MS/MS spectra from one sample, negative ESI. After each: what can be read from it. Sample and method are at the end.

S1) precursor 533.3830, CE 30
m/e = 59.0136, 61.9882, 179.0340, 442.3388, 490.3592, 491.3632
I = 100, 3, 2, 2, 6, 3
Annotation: Ion formula C32H53O6-; adduct and structure open. RT 4.2 min.

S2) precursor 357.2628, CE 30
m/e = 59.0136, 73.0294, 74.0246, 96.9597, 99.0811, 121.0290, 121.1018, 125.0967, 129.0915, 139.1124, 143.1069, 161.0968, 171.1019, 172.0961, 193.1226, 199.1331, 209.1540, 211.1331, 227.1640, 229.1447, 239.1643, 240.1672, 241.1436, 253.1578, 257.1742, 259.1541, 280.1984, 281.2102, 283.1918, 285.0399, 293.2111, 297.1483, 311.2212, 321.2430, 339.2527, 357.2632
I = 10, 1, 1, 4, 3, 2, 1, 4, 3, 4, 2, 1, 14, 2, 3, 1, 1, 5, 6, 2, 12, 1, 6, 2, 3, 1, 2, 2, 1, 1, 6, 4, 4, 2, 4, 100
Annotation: Ion formula C20H37O5-; adduct and structure open. RT 4.2 min.

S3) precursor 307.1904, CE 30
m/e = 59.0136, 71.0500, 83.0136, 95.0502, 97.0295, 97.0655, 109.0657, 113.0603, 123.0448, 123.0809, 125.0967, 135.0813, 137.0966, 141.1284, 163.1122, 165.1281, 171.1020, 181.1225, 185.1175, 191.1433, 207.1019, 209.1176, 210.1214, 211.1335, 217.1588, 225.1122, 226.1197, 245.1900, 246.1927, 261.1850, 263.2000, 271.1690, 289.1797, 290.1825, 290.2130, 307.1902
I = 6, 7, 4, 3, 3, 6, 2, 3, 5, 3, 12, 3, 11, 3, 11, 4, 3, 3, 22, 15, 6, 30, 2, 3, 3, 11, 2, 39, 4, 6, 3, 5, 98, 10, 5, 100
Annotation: Main product ions: 289.1797 C18H25O3-, 245.1900 C17H25O-, 209.1176 C12H17O3-. Ion formula C18H27O4-; adduct and structure open. RT 4.2 min.

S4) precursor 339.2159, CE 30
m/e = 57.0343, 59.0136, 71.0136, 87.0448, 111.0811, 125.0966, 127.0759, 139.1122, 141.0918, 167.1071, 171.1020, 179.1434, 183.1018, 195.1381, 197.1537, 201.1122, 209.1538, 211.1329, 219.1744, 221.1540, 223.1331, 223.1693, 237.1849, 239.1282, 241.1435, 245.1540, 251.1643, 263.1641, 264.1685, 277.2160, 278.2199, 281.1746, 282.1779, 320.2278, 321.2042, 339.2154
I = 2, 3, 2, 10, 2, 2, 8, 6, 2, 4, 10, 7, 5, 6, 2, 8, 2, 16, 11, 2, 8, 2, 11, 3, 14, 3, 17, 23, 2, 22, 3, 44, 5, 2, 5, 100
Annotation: Assigned ions: 281.1746 C16H25O4-, 277.2160 C18H29O2-, 263.1641 C16H23O3-, 251.1643 C15H23O3-, 241.1435 C13H21O4-, 211.1329 C12H19O3-. Ion formula C19H31O5-; adduct and structure open. RT 4.3 min.

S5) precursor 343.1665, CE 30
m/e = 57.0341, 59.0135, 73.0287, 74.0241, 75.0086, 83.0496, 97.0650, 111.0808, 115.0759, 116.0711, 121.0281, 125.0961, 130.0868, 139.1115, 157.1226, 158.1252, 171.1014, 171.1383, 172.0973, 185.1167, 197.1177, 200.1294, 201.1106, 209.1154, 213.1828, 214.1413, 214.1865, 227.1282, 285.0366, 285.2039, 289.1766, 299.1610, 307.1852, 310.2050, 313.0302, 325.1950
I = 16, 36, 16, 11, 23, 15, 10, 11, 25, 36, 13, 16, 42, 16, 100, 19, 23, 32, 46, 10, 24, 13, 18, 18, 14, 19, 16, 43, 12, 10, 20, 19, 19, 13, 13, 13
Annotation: C18H28ClO4-; most likely C18H28O4 as [M+Cl]-. No structure assigned. Another ion of the same compound would help confirm this. RT 4.3 min.

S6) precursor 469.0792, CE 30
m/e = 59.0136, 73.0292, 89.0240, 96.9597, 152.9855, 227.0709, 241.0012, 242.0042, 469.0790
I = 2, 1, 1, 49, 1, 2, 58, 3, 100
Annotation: Assigned ions: 241.0012 C6H9O8S-, 96.9597 HO4S-. C20H21O11S-; most likely C20H22O11S as [M-H]-. No structure assigned. RT 4.3 min.

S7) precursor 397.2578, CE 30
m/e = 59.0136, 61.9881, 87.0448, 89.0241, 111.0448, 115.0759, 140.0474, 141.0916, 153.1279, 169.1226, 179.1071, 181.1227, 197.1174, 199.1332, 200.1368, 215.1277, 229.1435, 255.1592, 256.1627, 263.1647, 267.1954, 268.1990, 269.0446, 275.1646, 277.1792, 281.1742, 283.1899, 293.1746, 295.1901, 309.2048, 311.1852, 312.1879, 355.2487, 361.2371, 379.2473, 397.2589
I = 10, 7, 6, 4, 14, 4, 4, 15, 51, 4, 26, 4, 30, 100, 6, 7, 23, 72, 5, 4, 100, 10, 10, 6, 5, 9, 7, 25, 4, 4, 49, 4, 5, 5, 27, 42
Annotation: Main product ions: 311.1852 C17H27O5-, 267.1954 C16H27O3-, 255.1592 C14H23O4-, 199.1332 C11H19O3-, 197.1174 C11H17O3-, 153.1279 C10H17O-. C22H37O6-; most likely C22H38O6 as [M-H]-. No structure assigned. RT 4.3 min.

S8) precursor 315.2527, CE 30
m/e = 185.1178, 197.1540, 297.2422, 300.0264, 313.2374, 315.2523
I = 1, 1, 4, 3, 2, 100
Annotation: Ion formula C18H35O4-; adduct and structure open. Likely class: Fatty Acyls. RT 4.3 min.

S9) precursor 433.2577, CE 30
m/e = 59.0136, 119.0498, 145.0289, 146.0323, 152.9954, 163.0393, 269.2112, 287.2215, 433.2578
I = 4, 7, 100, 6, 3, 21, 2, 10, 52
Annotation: C25H37O6-; most likely C25H38O6 as [M-H]-. No structure assigned. RT 4.3 min.
Ranked candidates for C25H38O6 [M-H]-: O=C(O)CCCCCCCC(O)CCCCCCCOC(=O)C=Cc1ccc(O)cc1 (in silico), p=0.04 | O=C(O)CCCCCCCCC(O)CCCCCCOC(=O)C=Cc1ccc(O)cc1 (in silico), p=0.04 | O=C(O)CCCCCCCCC(CCCCCCO)OC(=O)C=Cc1ccc(O)cc1 (in silico), p=0.03 | something else, p=0.89

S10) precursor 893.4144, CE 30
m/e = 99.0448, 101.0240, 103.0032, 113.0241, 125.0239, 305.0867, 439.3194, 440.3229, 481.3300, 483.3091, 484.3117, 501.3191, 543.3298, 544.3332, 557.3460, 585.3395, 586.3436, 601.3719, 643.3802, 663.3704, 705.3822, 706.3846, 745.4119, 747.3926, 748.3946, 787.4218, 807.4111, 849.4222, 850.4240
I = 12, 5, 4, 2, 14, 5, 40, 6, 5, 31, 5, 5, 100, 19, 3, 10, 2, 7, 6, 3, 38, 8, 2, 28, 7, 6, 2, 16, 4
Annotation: C45H65O18-; most likely C45H66O18 as [M-H]-. No structure assigned. RT 4.3 min.

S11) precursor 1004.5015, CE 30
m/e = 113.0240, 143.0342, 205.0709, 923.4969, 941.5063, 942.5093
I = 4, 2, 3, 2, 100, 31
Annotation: Unassigned. RT 4.3 min.

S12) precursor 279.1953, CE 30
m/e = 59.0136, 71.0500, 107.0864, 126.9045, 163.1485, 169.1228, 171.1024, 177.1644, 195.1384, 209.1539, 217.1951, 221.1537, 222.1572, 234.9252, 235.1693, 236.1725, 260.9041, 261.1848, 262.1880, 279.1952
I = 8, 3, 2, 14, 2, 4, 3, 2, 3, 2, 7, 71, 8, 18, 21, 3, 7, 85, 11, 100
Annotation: Peaks explained: 261.1848 C17H25O2-, 235.1693 C15H23O2-, 221.1537 C14H21O2-. Ion formula C17H27O3-; adduct and structure open. Likely class: Fatty Acyls. RT 4.3 min.

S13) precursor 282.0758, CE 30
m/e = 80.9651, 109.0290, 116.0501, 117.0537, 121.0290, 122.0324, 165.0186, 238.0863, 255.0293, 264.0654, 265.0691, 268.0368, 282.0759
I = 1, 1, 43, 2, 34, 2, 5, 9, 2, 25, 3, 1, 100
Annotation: C16H12NO4-; most likely C16H13NO4 as [M-H]-. No structure assigned. RT 4.3 min.

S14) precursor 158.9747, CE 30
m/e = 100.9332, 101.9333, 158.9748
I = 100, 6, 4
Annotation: No confident match or formula. RT 4.3 min.

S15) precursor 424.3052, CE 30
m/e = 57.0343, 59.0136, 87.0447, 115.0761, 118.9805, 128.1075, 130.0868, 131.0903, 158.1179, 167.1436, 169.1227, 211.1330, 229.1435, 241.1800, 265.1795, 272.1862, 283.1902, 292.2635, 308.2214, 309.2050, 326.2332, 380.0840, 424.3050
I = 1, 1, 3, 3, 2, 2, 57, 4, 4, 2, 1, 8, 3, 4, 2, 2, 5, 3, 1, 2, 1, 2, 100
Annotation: Assigned ions: 283.1902 C16H27O4-, 211.1330 C12H19O3-, 130.0868 C6H12NO2-. C24H42NO5-; most likely C24H43NO5 as [M-H]-. No structure assigned. RT 4.4 min.

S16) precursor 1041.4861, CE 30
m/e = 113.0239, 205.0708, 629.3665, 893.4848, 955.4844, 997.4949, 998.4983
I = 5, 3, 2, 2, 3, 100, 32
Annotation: C51H77O22-; most likely C51H78O22 as [M-H]-. No structure assigned. RT 4.4 min.

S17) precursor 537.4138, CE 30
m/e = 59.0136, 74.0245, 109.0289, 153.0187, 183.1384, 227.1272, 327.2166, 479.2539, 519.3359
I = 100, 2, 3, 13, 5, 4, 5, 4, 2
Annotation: The ion is best explained as C32H57O6-. RT 4.4 min.

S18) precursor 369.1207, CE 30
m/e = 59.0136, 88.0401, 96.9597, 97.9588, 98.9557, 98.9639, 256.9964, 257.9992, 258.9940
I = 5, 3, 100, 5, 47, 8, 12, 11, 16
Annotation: No confident match or formula. RT 4.4 min.

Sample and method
Organism or sample type: Medicago sativa (alfalfa silage)
Instrument: Thermo Orbitrap Exploris 120
Study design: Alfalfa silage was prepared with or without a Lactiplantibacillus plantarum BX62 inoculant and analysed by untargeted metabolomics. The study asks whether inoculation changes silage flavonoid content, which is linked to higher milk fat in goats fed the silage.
Treatment: no inoculation (water spray control)
Method: negative mode
Material: alfalfa silage
This injection: factor: No inoculation; sample source: CK Silage
Data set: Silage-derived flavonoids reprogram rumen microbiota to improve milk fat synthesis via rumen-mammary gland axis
